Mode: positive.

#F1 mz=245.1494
{86.0964, 9}[C5H12N+] {125.0707, 15}[C6H9N2O+] {132.0653, 16}[C5H10NO3+] {153.0656, 3} {153.1019, 4}
{181.0968, 100}[C9H13N2O2+ loss of C2H8O2] {227.0844, 4} {245.1491, 2}[C11H21N2O4+ (precursor)]
Annotation: C11H21N2O4+; most likely C11H20N2O4 as [M+H]+. No structure assigned. Likely class: Carboxylic acids and derivatives. It comes off at 28 s.
Ranked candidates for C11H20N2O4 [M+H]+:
  CC(C)CC(N)C(=O)N1CC(O)CC1C(=O)O (0.10)
  isoleucyl-hydroxyproline, CCC(C)C(N)C(=O)N1CC(O)CC1C(=O)O (0.07)
  none of these (0.83)

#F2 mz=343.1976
{86.0964, 30}[C5H12N+] {116.0706, 12}[C5H10NO2+] {127.0865, 90}[C6H11N2O+] {155.0814, 100}[C7H11N2O2+] {169.1333, 11}[C9H17N2O+]
{173.0920, 38}[C7H13N2O3+] {183.0763, 14}[C8H11N2O3+] {240.1703, 12}[C12H22N3O2+] {268.1648, 14}[C13H22N3O3+ loss of C2H5NO2] {343.2014, 15}[C15H27N4O5+ (precursor)]
Annotation: C15H27N4O5+; most likely C15H26N4O5 as [M+H]+. No structure assigned. Likely class: Polypeptides. It comes off at 43 s.
Ranked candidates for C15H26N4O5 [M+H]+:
  CC(C)CC(NC(=O)C1CCCN1C(=O)CN)C(=O)NCC(=O)O (in silico) (0.11)
  none of these (0.89)

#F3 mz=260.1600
{86.0965, 100}[C5H12N+] {101.0709, 23}[C4H9N2O+] {129.0657, 41}[C5H9N2O2+] {129.1020, 15}[C6H13N2O+] {132.1018, 100}[C6H14NO2+]
{143.1178, 51}[C7H15N2O+] {171.1125, 7}[C8H15N2O2+ loss of C3H7NO2] {189.1232, 92}[C8H17N2O3+ loss of C3H5NO] {215.1388, 7}[C10H19N2O3+ loss of CH3NO] {260.1609, 4}[C11H22N3O4+ (precursor)]
Annotation: C11H22N3O4+; most likely C11H21N3O4 as [M+H]+. No structure assigned. Likely class: Polypeptides. It comes off at 50 s.
Ranked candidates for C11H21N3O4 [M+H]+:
  Ala-Gly-Leu, CC(C)CC(NC(=O)CNC(=O)C(C)N)C(=O)O (0.45)
  Ala-Gly-Ile, CCC(C)C(NC(=O)CNC(=O)C(C)N)C(=O)O (0.07)
  none of these (0.48)

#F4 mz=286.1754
{86.0964, 51}[C5H12N+] {116.0705, 100}[C5H10NO2+] {127.0864, 60}[C6H11N2O+] {130.0865, 7}[C6H12NO2+] {143.1177, 9}[C7H15N2O+]
{155.0813, 38}[C7H11N2O2+] {171.1128, 8}[C8H15N2O2+] {173.0920, 99}[C7H13N2O3+] {229.1542, 11}[C11H21N2O3+ loss of C2H3NO] {286.1758, 16}[C13H24N3O4+ (precursor)]
Annotation: C13H24N3O4+; most likely C13H23N3O4 as [M+H]+. No structure assigned. It comes off at 59 s.
Ranked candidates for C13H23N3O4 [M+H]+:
  CC(C)CC(N)C(=O)NCC(=O)N1CCCC1C(=O)O (0.21)
  Gly-Leu-Pro, CC(C)CC(NC(=O)CN)C(=O)N1CCCC1C(=O)O (0.12)
  Ile-Gly-Pro, CCC(C)C(N)C(=O)NCC(=O)N1CCCC1C(=O)O (0.05)
  none of these (0.62)

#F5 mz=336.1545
{86.0601, 100}[C4H8NO+] {120.0807, 13}[C8H10N+] {143.0814, 41}[C6H11N2O2+] {166.0860, 10}[C9H12NO2+] {171.0763, 44}[C7H11N2O3+]
{177.1022, 6}[C10H13N2O+] {189.0867, 3} {223.1076, 12}[C11H15N2O3+] {318.1423, 5} {336.1541, 33}[C16H22N3O5+ (precursor)]
Annotation: C16H22N3O5+; most likely C16H21N3O5 as [M+H]+. No structure assigned. Likely class: Carboxylic acids and derivatives. It comes off at 75 s.
Ranked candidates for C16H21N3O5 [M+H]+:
  O=C(CNC(=O)C1CC(O)CN1)NC(Cc1ccccc1)C(=O)O (in silico) (0.22)
  none of these (0.78)

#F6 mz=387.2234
{86.0600, 39}[C4H8NO+] {86.0965, 46}[C5H12N+] {159.0764, 38}[C6H11N2O3+] {171.1127, 100}[C8H15N2O2+] {189.0869, 58}[C7H13N2O4+]
{199.1075, 93}[C9H15N2O3+] {229.1545, 71}[C11H21N2O3+] {256.1290, 30}[C11H18N3O4+] {290.1707, 36}[C12H24N3O5+ loss of C5H7NO] {387.2234, 86}[C17H31N4O6+ (precursor)]
Annotation: C17H31N4O6+; most likely C17H30N4O6 as [M+H]+. No structure assigned. Likely class: Polypeptides. It comes off at 84 s.

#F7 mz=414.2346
{86.0601, 15}[C4H8NO+] {86.0964, 45}[C5H12N+] {116.0705, 100}[C5H10NO2+] {143.1178, 57}[C7H15N2O+] {171.1126, 38}[C8H15N2O2+]
{173.0920, 84}[C7H13N2O3+] {242.1496, 10}[C11H20N3O3+] {244.1288, 20}[C10H18N3O4+] {271.1759, 9}[C12H23N4O3+] {299.1703, 16}[C13H23N4O4+]
Annotation: C18H32N5O6+; most likely C18H31N5O6 as [M+H]+. No structure assigned. Likely class: Polypeptides. It comes off at 91 s.
Ranked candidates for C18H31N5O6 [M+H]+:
  CC(C)CC(N)C(=O)NCC(=O)NC(C)C(=O)NCC(=O)N1CCCC1C(=O)O (in silico) (0.12)
  CC(C)CC(NC(=O)CN)C(=O)NC(C)C(=O)NCC(=O)N1CCCC1C(=O)O (in silico) (0.03)
  none of these (0.85)

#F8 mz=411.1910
{86.0965, 8}[C5H12N+] {98.0600, 4}[C5H8NO+] {116.0706, 11}[C5H10NO2+] {126.0548, 4}[C6H8NO2+] {173.0920, 7}[C7H13N2O3+]
{211.1440, 6}[C11H19N2O2+] {379.1652, 8}[C22H23N2O4+ loss of CH4O] {393.1800, 6}[C23H25N2O4+ loss of H2O] {394.1885, 100}[C23H26N2O4+•] {411.1910, 26}[C23H27N2O5+ (precursor)]
Annotation: C23H27N2O5+; most likely C23H26N2O5 as [M+H]+. No structure assigned. It comes off at 124 s.
Ranked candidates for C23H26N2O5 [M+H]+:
  Brucine N-oxide, COc1cc2c(cc1OC)C13CC[N+]4([O-])CC5=CCOC6CC(=O)N2C1C6C5CC34 (0.28)
  isobrucine N-oxide, COc1cc2c(cc1OC)C13CC[N+]4([O-])CC(=CCO)C(CC14)C1=CCC(=O)N2C13 (0.10)
  COc1cc2c(cc1OC)[N+]1([O-])C(=O)CC3OCC=C4CN5CCC26C5CC4C3C61 (0.04)
  none of these (0.58)

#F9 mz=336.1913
{86.0965, 16}[C5H12N+] {120.0808, 100}[C8H10N+] {132.0811, 2} {132.1019, 11}[C6H14NO2+] {143.1179, 9}[C7H15N2O+]
{177.1023, 17}[C10H13N2O+] {189.1234, 13}[C8H17N2O3+] {205.0972, 17}[C11H13N2O2+] {336.1912, 3}[C17H26N3O4+ (precursor)]
Annotation: C17H26N3O4+; most likely C17H25N3O4 as [M+H]+. No structure assigned. It comes off at 139 s.
Ranked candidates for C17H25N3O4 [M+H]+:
  Gly-Phe-Leu, CC(C)CC(NC(=O)C(Cc1ccccc1)NC(=O)CN)C(=O)O (0.20)
  Gly-Phe-Ile, CCC(C)C(NC(=O)C(Cc1ccccc1)NC(=O)CN)C(=O)O (0.06)
  Phe-Gly-Leu, CC(C)CC(NC(=O)CNC(=O)C(N)Cc1ccccc1)C(=O)O (0.03)
  none of these (0.71)

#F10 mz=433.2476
{86.0965, 100}[C5H12N+] {110.0712, 6}[C5H8N3+] {120.0808, 11}[C8H10N+] {129.1021, 5}[C6H13N2O+] {140.0708, 4}[C7H10NO2+]
{143.1181, 7}[C7H15N2O+] {150.0581, 6}[C5H12NO2S+] {171.1131, 8}[C8H15N2O2+] {263.1415, 11}[C11H23N2O3S+] {284.1965, 4}[C14H26N3O3+]
Annotation: C19H37N4O5S+; most likely C19H36N4O5S as [M+H]+. No structure assigned. Likely class: Polypeptides. It comes off at 141 s.

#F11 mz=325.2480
{86.0964, 6}[C5H12N+] {111.0806, 4}[C7H11O+] {139.0753, 13}[C8H11O2+] {154.1226, 1}[C9H16NO+] {165.1021, 1}[C9H13N2O+]
{166.1053, 3} {195.1378, 12}[C12H19O2+] {280.1734, 8} {308.2213, 2}[C18H30NO3+ loss of NH3] {325.2480, 100}[C18H33N2O3+ (precursor)]
Annotation: Ion formula C18H33N2O3+; adduct and structure open. It comes off at 148 s.

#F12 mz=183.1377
{81.0700, 26}[C6H9+] {97.0648, 32}[C6H9O+ loss of C5H10O] {105.0699, 30}[C8H9+ loss of C3H10O2] {113.9636, 71} {121.1011, 36}[C9H13+ loss of C2H6O2]
{123.1167, 97}[C9H15+ loss of C2H4O2] {131.9742, 40} {147.1167, 100}[C11H15+ loss of 2 H2O] {159.9691, 28} {165.1273, 74}[C11H17O+ loss of H2O]
Annotation: Ion formula C11H19O2+; adduct and structure open. It comes off at 150 s.

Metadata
Source: Homo sapiens
Instrument: Q Exactive
Run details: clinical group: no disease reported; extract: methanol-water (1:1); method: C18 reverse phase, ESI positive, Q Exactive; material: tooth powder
Study: phase2 1000 teeth
Tags: Teeth, Stains
Repository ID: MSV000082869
